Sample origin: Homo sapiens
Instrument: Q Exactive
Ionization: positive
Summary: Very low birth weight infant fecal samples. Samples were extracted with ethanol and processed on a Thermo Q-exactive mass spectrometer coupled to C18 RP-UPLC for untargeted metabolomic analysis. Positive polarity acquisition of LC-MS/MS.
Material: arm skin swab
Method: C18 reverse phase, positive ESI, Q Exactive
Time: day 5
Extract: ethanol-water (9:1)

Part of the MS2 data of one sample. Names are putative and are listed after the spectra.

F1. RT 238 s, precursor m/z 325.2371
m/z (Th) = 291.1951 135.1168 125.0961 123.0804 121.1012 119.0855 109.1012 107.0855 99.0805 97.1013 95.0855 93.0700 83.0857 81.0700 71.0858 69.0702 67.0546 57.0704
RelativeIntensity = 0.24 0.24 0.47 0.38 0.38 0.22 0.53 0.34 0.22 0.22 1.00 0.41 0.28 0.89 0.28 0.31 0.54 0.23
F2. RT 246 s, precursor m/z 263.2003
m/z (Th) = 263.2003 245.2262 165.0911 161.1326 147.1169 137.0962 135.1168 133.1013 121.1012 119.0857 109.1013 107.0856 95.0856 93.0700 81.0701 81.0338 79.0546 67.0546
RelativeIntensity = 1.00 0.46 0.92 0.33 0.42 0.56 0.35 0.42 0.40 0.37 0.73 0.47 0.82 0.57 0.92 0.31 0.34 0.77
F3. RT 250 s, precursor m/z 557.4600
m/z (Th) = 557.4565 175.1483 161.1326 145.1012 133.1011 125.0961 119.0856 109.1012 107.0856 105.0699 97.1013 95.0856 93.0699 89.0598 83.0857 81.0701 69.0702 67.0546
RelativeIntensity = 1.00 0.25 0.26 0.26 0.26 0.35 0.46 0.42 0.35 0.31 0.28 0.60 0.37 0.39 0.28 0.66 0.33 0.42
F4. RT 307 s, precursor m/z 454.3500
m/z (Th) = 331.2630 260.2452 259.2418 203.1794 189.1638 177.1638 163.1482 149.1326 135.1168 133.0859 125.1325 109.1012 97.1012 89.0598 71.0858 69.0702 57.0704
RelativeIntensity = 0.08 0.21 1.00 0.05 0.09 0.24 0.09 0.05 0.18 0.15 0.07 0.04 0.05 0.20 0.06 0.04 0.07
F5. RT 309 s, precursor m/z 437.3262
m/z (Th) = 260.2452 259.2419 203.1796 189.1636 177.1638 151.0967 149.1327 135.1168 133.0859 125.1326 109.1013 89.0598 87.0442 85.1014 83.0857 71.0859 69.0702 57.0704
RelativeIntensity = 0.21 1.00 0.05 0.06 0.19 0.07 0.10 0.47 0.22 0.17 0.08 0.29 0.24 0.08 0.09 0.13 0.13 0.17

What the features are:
F1 (325.2371): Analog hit: FA 18:2;O | [M+H-H2O]+ | delta +46.0055 | +CH2O2. Ion formula C19H33O4+. Treat the relationship as a lead only.
Peaks: 135.1168 C10H15+; 119.0855 C9H11+; 109.1012 C8H13+; 107.0855 C8H11+; 99.0805 C6H11O+; 97.1013 C7H13+; 95.0855 C7H11+; 93.0700 C7H9+; 83.0857 C6H11+; 81.0700 C6H9+; 71.0858 C5H11+; 69.0702 C5H9+; 67.0546 C5H7+; 57.0704 C4H9+
F2 (263.2003): Composition C17H27O2+; not identified further.
Peaks: 263.2003 C17H27O2+ precursor; 165.0911 C10H13O2+ loss of C7H14; 161.1326 C12H17+; 147.1169 C11H15+; 137.0962 C9H13O+; 135.1168 C10H15+; 133.1013 C10H13+; 119.0857 C9H11+; 109.1013 C8H13+; 107.0856 C8H11+; 95.0856 C7H11+; 93.0700 C7H9+; 81.0701 C6H9+; 81.0338 C5H5O+; 79.0546 C6H7+; 67.0546 C5H7+
F3 (557.4600): Composition C36H61O4+; not identified further. Class: Fatty Acyls.
Peaks: 557.4565 C36H61O4+ precursor; 175.1483 C13H19+; 161.1326 C12H17+; 145.1012 C11H13+; 133.1011 C10H13+; 125.0961 C8H13O+; 119.0856 C9H11+; 109.1012 C8H13+; 107.0856 C8H11+; 105.0699 C8H9+; 97.1013 C7H13+; 95.0856 C7H11+; 93.0699 C7H9+; 83.0857 C6H11+; 81.0701 C6H9+; 69.0702 C5H9+; 67.0546 C5H7+
F4 (454.3500): Ion C26H48NO5+, likely [M+NH4]+ of C26H44O5; structure open. Class: Prenol lipids.
Peaks: 259.2418 C19H31+; 203.1794 C15H23+; 189.1638 C14H21+; 177.1638 C13H21+; 163.1482 C12H19+; 149.1326 C11H17+; 135.1168 C10H15+; 125.1325 C9H17+; 109.1012 C8H13+; 97.1012 C7H13+; 71.0858 C5H11+; 69.0702 C5H9+; 57.0704 C4H9+
Structure candidates for C26H44O5 [M+NH4]+, most likely first: CC(C)C1=CC2CCC3C(C)(C(=O)OCCOCCOCCO)CCCC3(C)C2CC1 (in silico) 0.12; none of these 0.88
F5 (437.3262): Composition C26H45O5+; not identified further. This ion alone may not settle the call.
Peaks: 259.2419 C19H31+; 203.1796 C15H23+; 189.1636 C14H21+; 177.1638 C13H21+; 151.0967 C6H15O4+; 149.1327 C11H17+; 135.1168 C10H15+; 125.1326 C9H17+; 109.1013 C8H13+; 87.0442 C4H7O2+; 85.1014 C6H13+; 83.0857 C6H11+; 71.0859 C5H11+; 69.0702 C5H9+; 57.0704 C4H9+
